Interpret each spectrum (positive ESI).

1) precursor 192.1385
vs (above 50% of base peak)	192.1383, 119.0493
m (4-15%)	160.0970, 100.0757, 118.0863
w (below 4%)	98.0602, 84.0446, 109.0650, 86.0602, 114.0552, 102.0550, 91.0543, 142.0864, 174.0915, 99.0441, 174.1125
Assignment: Ion formula C12H18NO+; adduct and structure open. Observed at 0.8 min.
Assigned peaks: m/z 84.0446 C4H6NO+; m/z 98.0602 C5H8NO+ (C7H10 lost); m/z 100.0757 C5H10NO+ (C7H8 lost); m/z 119.0493 C8H7O+ (C4H11N lost); m/z 192.1383 C12H18NO+ precursor

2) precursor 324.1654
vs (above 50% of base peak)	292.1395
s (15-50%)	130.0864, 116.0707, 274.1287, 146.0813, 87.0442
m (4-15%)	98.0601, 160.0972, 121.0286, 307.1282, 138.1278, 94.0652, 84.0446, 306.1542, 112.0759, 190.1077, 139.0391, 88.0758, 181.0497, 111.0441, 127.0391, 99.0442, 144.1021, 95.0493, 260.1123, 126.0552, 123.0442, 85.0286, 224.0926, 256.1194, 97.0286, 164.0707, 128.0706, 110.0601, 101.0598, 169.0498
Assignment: Ion formula C13H26NO8+; adduct and structure open. Observed at 0.8 min.
Assigned peaks: m/z 84.0446 C4H6NO+; m/z 85.0286 C4H5O2+; m/z 87.0442 C4H7O2+; m/z 88.0758 C4H10NO+; m/z 94.0652 C6H8N+; m/z 95.0493 C6H7O+; m/z 97.0286 C5H5O2+; m/z 98.0601 C5H8NO+; m/z 99.0442 C5H7O2+; m/z 101.0598 C5H9O2+; m/z 110.0601 C6H8NO+; m/z 111.0441 C6H7O2+; m/z 112.0759 C6H10NO+; m/z 116.0707 C5H10NO2+; m/z 121.0286 C7H5O2+; m/z 123.0442 C7H7O2+; m/z 126.0552 C6H8NO2+; m/z 127.0391 C6H7O3+; m/z 128.0706 C6H10NO2+; m/z 130.0864 C6H12NO2+; m/z 138.1278 C9H16N+; m/z 139.0391 C7H7O3+; m/z 144.1021 C7H14NO2+; m/z 146.0813 C6H12NO3+; m/z 160.0972 C7H14NO3+; m/z 164.0707 C9H10NO2+; m/z 169.0498 C8H9O4+; m/z 190.1077 C8H16NO4+; m/z 224.0926 C11H14NO4+; m/z 260.1123 C11H18NO6+ (C2H8O2 lost); m/z 274.1287 C12H20NO6+ (CH6O2 lost); m/z 292.1395 C12H22NO7+ (CH4O lost); m/z 306.1542 C13H24NO7+ (H2O lost)

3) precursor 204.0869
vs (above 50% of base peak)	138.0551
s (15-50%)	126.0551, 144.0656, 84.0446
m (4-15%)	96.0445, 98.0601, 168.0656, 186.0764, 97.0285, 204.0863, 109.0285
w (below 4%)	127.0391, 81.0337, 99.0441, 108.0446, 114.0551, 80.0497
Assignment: Ion formula C8H14NO5+; adduct and structure open. Possibly formed in the source. Observed at 0.8 min.
Assigned peaks: m/z 84.0446 C4H6NO+; m/z 96.0445 C5H6NO+; m/z 97.0285 C5H5O2+; m/z 98.0601 C5H8NO+; m/z 109.0285 C6H5O2+ (C2H9NO3 lost); m/z 126.0551 C6H8NO2+ (C2H6O3 lost); m/z 138.0551 C7H8NO2+ (CH6O3 lost); m/z 144.0656 C6H10NO3+ (C2H4O2 lost); m/z 168.0656 C8H10NO3+ (2 H2O lost); m/z 186.0764 C8H12NO4+ (H2O lost); m/z 204.0863 C8H14NO5+ precursor

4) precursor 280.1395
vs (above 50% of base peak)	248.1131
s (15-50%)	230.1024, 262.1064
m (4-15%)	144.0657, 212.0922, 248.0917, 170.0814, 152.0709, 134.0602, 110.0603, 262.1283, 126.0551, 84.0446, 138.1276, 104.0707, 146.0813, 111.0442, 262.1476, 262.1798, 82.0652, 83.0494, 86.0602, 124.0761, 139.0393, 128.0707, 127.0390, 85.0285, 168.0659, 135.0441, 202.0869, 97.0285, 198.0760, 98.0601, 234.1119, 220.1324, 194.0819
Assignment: Tentative composition C11H22NO7+. Observed at 0.8 min.
Assigned peaks: m/z 82.0652 C5H8N+; m/z 83.0494 C5H7O+; m/z 84.0446 C4H6NO+; m/z 85.0285 C4H5O2+; m/z 86.0602 C4H8NO+; m/z 97.0285 C5H5O2+; m/z 98.0601 C5H8NO+; m/z 104.0707 C4H10NO2+; m/z 110.0603 C6H8NO+; m/z 111.0442 C6H7O2+; m/z 124.0761 C7H10NO+; m/z 126.0551 C6H8NO2+; m/z 127.0390 C6H7O3+; m/z 128.0707 C6H10NO2+; m/z 134.0602 C8H8NO+; m/z 135.0441 C8H7O2+; m/z 138.1276 C9H16N+; m/z 139.0393 C7H7O3+; m/z 144.0657 C6H10NO3+; m/z 146.0813 C6H12NO3+; m/z 152.0709 C8H10NO2+; m/z 168.0659 C8H10NO3+; m/z 170.0814 C8H12NO3+; m/z 194.0819 C10H12NO3+ (CH10O4 lost); m/z 198.0760 C9H12NO4+ (C2H10O3 lost); m/z 212.0922 C10H14NO4+ (CH8O3 lost); m/z 230.1024 C10H16NO5+ (CH6O2 lost); m/z 248.1131 C10H18NO6+ (CH4O lost); m/z 262.1283 C11H20NO6+ (H2O lost)

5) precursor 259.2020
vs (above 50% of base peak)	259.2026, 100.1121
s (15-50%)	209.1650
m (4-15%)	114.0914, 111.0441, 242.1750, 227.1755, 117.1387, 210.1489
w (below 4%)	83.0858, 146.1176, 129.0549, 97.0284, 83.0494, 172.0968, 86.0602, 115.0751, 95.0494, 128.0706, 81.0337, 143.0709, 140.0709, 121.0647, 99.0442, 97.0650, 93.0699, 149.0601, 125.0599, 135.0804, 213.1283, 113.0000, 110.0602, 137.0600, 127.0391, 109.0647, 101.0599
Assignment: C13H27N2O3+; most likely C13H26N2O3 as [M+H]+. No structure assigned. Likely class: Fatty Acyls. Observed at 0.8 min.
Assigned peaks: m/z 83.0494 C5H7O+; m/z 83.0858 C6H11+; m/z 97.0284 C5H5O2+; m/z 100.1121 C6H14N+; m/z 111.0441 C6H7O2+; m/z 114.0914 C6H12NO+; m/z 117.1387 C6H17N2+; m/z 129.0549 C6H9O3+; m/z 146.1176 C7H16NO2+; m/z 209.1650 C12H21N2O+ (CH6O2 lost); m/z 210.1489 C12H20NO2+ (CH7NO lost); m/z 227.1755 C12H23N2O2+ (CH4O lost); m/z 242.1750 C13H24NO3+ (NH3 lost); m/z 259.2026 C13H27N2O3+ precursor
Ranked candidates for C13H26N2O3 [M+H]+: 0.45 methyl 6-(6-aminohexylamino)-6-oxohexanoate, COC(=O)CCCCC(=O)NCCCCCCN; 0.18 7-(6-aminohexylamino)-7-oxoheptanoic acid, NCCCCCCNC(=O)CCCCCC(=O)O; 0.37 something else

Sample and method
Source given for the study: environmental samples
Acquired on: Q Exactive
Study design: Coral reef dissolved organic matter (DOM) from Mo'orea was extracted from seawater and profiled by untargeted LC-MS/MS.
Setting: coral reef, Mo'orea
Material: seawater DOM (PPL extract)
Method: Q Exactive LC-MS/MS, PPL extract
Dataset: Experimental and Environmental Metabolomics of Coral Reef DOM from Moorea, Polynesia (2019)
